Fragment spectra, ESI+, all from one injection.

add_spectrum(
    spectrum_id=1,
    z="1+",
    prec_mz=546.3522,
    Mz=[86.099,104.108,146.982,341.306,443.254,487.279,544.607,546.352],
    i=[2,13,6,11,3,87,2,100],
    label=["","","C2H5NaO4P+","C21H41O3+","C21H41NaO6P+","C23H45NaO7P+ (loss of C3H9N)","","C26H54NNaO7P+ precursor"]
)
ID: Lipid LPC 18:0 (C26H54NO7P, [M+Na]+), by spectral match. The spectrum gives chain length, not branching or attachment site. RT 137 s.

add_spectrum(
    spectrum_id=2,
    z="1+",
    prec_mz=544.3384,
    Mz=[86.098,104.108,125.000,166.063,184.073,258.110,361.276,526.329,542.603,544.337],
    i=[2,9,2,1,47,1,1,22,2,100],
    label=["","","C2H6O4P+","","C5H15NO4P+","","","C28H49NO6P+ (loss of H2O)","","C28H51NO7P+ precursor"]
)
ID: Lipid: LPC 20:4 (C28H50NO7P, [M+H]+). RT 69 s.

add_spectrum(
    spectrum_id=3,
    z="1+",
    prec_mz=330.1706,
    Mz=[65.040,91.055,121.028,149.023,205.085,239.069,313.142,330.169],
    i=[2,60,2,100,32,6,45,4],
    label=["","","","C8H5O3+","C12H13O3+","","C19H21O4+ (loss of NH3)","C19H24NO4+ precursor"]
)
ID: [M+NH4]+ of C19H20O4: Benzyl butyl phthalate, CCCCOC(=O)c1ccccc1C(=O)OCc1ccccc1, or an isomer much like it. Likely class: Benzene and substituted derivatives. Estimated probability 0.99. RT 63 s.
Possible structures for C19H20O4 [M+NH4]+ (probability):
  0.99 Benzyl butyl phthalate, CCCCOC(=O)c1ccccc1C(=O)OCc1ccccc1
  0.01 not listed

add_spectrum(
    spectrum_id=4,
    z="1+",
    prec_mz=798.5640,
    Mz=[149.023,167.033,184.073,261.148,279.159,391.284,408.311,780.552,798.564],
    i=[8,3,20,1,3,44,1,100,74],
    label=["C8H5O3+","","C5H15NO4P+","","","C24H39O4+","","C44H79NO8P+ (loss of H2O)","C44H81NO9P+ precursor"]
)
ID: Likely formula C44H80NO9P ([M+H]+, ion C44H81NO9P+). Estimated probability 0.91. RT 235 s.

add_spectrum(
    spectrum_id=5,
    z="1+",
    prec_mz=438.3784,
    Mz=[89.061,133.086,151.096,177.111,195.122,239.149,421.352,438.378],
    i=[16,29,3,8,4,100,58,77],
    label=["","","","","C8H19O5+","C10H23O6+","C23H49O6+ (loss of NH3)","C23H52NO6+ precursor"]
)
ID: Likely formula C23H48O6 ([M+NH4]+, ion C23H52NO6+). Estimated probability 0.98. RT 127 s.
Possible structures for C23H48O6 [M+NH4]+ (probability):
  0.20 2-[2-[2-[2-(2-tridecoxyethoxy)ethoxy]ethoxy]ethoxy]ethanol, CCCCCCCCCCCCCOCCOCCOCCOCCOCCO
  0.08 CCCCCCCCCCCC(C)OCCOCCOCCOCCOCCO (in silico)
  0.03 CC(C)CC(C)CCCC(C)CCOCCOCCOCCOCCOCCO
  0.69 not listed

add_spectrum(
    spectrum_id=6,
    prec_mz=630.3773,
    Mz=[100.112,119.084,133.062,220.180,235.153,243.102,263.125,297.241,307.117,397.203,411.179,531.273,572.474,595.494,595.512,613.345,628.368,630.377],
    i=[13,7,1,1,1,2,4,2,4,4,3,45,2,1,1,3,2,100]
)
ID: Unassigned. RT 179 s.

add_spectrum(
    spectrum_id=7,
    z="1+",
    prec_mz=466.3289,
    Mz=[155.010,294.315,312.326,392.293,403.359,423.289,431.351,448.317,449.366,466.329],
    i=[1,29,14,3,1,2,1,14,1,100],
    label=["","C20H40N+","C20H42NO+","C20H43NO4P+ (loss of C3H6O2)","","C21H44O6P+ (loss of C2H5N)","","C23H47NO5P+ (loss of H2O)","","C23H49NO6P+ precursor"]
)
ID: Likely formula C23H48NO6P ([M+H]+, ion C23H49NO6P+). Estimated probability 0.98. RT 170 s.

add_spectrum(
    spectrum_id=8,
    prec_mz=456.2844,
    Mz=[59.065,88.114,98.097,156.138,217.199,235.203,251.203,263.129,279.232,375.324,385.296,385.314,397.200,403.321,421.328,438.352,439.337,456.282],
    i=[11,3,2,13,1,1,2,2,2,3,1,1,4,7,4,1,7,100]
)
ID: No annotation. RT 68 s.

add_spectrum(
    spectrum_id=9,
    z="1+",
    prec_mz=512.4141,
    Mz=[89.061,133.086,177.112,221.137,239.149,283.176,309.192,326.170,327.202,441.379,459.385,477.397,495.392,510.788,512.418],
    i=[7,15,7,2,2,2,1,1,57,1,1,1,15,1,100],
    label=["","C6H13O3+","C8H17O4+","","","C12H27O7+","","","C14H31O8+","","","","C26H55O8+ (loss of NH3)","","C26H58NO8+ precursor"]
)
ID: Likely formula C26H54O8 ([M+NH4]+, ion C26H58NO8+). Likely class: Organooxygen compounds. Estimated probability 0.97. RT 93 s.
Possible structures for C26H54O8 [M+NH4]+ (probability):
  0.18 Dodecylheptaglycol, CCCCCCCCCCCCOCCOCCOCCOCCOCCOCCOCCO
  0.07 CCCCCCCCCCC(C)OCCOCCOCCOCCOCCOCCOCCO (in silico)
  0.06 CCCCCCCC(CCCC)OCCOCCOCCOCCOCCOCCOCCO
  0.69 not listed

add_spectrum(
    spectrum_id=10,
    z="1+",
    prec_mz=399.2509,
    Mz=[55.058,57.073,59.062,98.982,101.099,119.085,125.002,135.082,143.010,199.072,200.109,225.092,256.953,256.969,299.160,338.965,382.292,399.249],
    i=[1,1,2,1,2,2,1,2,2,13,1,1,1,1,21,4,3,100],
    label=["","","","","","C9H11+","","","C2H8O5P+","C6H16O5P+","","","","","C12H28O6P+","","","C18H40O7P+ precursor"]
)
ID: Tri(butoxyethyl)phosphate, CCCCOCCOP(=O)(OCCOCCCC)OCCOCCCC; C18H39O7P, [M+H]+. No standard was run. Estimated probability 0.93. RT 73 s.
Possible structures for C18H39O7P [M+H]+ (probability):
  0.93 Tri(butoxyethyl)phosphate, CCCCOCCOP(=O)(OCCOCCCC)OCCOCCCC
  0.07 not listed

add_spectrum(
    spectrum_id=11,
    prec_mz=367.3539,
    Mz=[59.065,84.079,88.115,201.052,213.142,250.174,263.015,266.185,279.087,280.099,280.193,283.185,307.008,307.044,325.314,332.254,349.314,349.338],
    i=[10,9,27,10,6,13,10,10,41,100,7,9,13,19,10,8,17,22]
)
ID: No annotation. RT 209 s.

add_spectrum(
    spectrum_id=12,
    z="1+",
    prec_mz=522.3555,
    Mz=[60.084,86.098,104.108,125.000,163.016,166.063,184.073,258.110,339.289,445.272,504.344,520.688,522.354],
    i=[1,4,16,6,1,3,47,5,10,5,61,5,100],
    label=["","","C5H14NO+","C2H6O4P+","","C5H13NO3P+","C5H15NO4P+","C8H21NO6P+","C21H39O3+","C23H42O6P+ (loss of C3H11NO)","C26H51NO6P+ (loss of H2O)","","C26H53NO7P+ precursor"]
)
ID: LPC 18:1, C26H52NO7P, [M+H]+; lysophosphatidylcholine by its class-specific fragments. RT 102 s.

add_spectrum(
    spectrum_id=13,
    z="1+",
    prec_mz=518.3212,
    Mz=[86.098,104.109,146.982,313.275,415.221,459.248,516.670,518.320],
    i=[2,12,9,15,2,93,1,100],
    label=["","","C2H5NaO4P+","C19H37O3+","C19H37NaO6P+","C21H41NaO7P+ (loss of C3H9N)","","C24H50NNaO7P+ precursor"]
)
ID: LPC 16:0, C24H50NO7P, [M+Na]+ (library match). The spectrum gives chain length, not branching or attachment site. RT 88 s.

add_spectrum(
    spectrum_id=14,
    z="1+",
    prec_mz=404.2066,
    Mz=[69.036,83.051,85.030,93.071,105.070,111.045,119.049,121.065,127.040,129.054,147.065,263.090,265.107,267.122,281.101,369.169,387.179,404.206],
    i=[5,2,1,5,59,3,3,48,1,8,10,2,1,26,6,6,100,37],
    label=["","","","C7H9+","C8H9+","","","C8H9O+","","C6H9O3+","C6H11O4+","","","C14H19O5+","C14H17O6+","C22H25O5+ (loss of H2O + NH3)","C22H27O6+ (loss of NH3)","C22H30NO6+ precursor"]
)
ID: Likely formula C22H26O6 ([M+NH4]+, ion C22H30NO6+). Estimated probability 0.99. RT 28 s.
Possible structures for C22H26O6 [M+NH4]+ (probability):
  0.47 Cc1ccc(C2OC3COC(c4ccc(C)cc4)OC3C(C(O)CO)O2)cc1
  0.06 Cc1cccc(C2OC3COC(c4cccc(C)c4)OC3C(C(O)CO)O2)c1
  0.05 Cc1ccccc1C1OC2COC(c3ccccc3C)OC2C(C(O)CO)O1
  0.04 Cc1ccc(C2OCC(C3OC(c4ccc(C)cc4)OC3C(O)CO)O2)cc1
  0.38 not listed

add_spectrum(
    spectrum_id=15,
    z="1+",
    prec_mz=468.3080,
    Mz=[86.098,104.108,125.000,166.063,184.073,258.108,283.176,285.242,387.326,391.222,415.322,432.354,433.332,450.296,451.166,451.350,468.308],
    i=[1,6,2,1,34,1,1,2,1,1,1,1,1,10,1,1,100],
    label=["","C5H14NO+","C2H6O4P+","","C5H15NO4P+","","","C17H33O3+","","","","","","C22H45NO6P+ (loss of H2O)","","","C22H47NO7P+ precursor"]
)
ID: LPC 14:0, C22H46NO7P, [M+H]+; lysophosphatidylcholine by its class-specific fragments. RT 58 s.

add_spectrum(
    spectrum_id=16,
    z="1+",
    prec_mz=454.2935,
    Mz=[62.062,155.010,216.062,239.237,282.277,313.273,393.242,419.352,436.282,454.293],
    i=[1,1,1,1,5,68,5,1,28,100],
    label=["","","","","","C19H37O3+","C19H38O6P+ (loss of C2H7NO)","","C21H43NO6P+ (loss of H2O)","C21H45NO7P+ precursor"]
)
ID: Fragments are those of a lysophosphatidylethanolamine. Mass fits LPE 16:0, C21H44NO7P, as [M+H]+. RT 101 s.

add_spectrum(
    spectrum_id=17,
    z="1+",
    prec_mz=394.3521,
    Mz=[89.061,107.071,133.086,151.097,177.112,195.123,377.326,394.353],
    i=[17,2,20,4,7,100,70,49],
    label=["","","","C6H15O4+","","C8H19O5+","C21H45O5+ (loss of NH3)","C21H48NO5+ precursor"]
)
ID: Likely formula C21H44O5 ([M+NH4]+, ion C21H48NO5+). Likely class: Organooxygen compounds. Estimated probability 0.95. RT 126 s.
Possible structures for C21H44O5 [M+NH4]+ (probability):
  0.26 2-[2-[2-(2-tridecoxyethoxy)ethoxy]ethoxy]ethanol, CCCCCCCCCCCCCOCCOCCOCCOCCO
  0.03 2-[2-[2-[2-(11-methyldodecoxy)ethoxy]ethoxy]ethoxy]ethanol, CC(C)CCCCCCCCCCOCCOCCOCCOCCO
  0.71 not listed

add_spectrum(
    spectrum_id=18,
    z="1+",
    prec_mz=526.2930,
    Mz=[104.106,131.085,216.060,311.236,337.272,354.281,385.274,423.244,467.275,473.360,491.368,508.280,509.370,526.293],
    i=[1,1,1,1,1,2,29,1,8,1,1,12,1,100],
    label=["","","","","C21H37O3+","C24H36NO+","C25H37O3+","","","","","C27H43NO6P+ (loss of H2O)","","C27H45NO7P+ precursor"]
)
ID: Fragments are those of a lysophosphatidylethanolamine. Mass fits LPE 22:6, C27H44NO7P, as [M+H]+. The chain is known only by its carbons and double bonds. RT 74 s.

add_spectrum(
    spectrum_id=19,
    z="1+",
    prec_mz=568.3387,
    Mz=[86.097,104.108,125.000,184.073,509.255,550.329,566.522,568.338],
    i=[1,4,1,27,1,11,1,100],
    label=["","C5H14NO+","","C5H15NO4P+","","C30H49NO6P+ (loss of H2O)","","C30H51NO7P+ precursor"]
)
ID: LPC 22:6, C30H50NO7P, [M+H]+; lysophosphatidylcholine by its class-specific fragments. RT 69 s.

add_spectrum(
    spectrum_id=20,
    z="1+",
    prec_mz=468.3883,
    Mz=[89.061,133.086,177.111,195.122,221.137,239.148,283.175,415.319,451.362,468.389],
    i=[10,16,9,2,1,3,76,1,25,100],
    label=["","","","","","","C12H27O7+","","C24H51O7+ (loss of NH3)","C24H54NO7+ precursor"]
)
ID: Likely formula C24H50O7 ([M+NH4]+, ion C24H54NO7+). Likely class: Organooxygen compounds. Estimated probability 0.98. RT 96 s.
Possible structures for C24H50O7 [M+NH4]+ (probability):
  0.45 Hexaethylene glycol monododecyl ether, CCCCCCCCCCCCOCCOCCOCCOCCOCCOCCO
  0.04 CCCCCCCCCCC(C)OCCOCCOCCOCCOCCOCCO (in silico)
  0.03 CCCCCCCC(CCCC)OCCOCCOCCOCCOCCOCCO
  0.48 not listed

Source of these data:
Study design: Glioblastoma stem-like cells (GSC 8-11) were transduced with lentiviral shRNA against ACADM (two hairpins) or a scrambled control to see how lipid levels change when ACADM is knocked down. Each sample was split into four replicates for lipidomics.
Sample metadata: run type: pooled QC
Data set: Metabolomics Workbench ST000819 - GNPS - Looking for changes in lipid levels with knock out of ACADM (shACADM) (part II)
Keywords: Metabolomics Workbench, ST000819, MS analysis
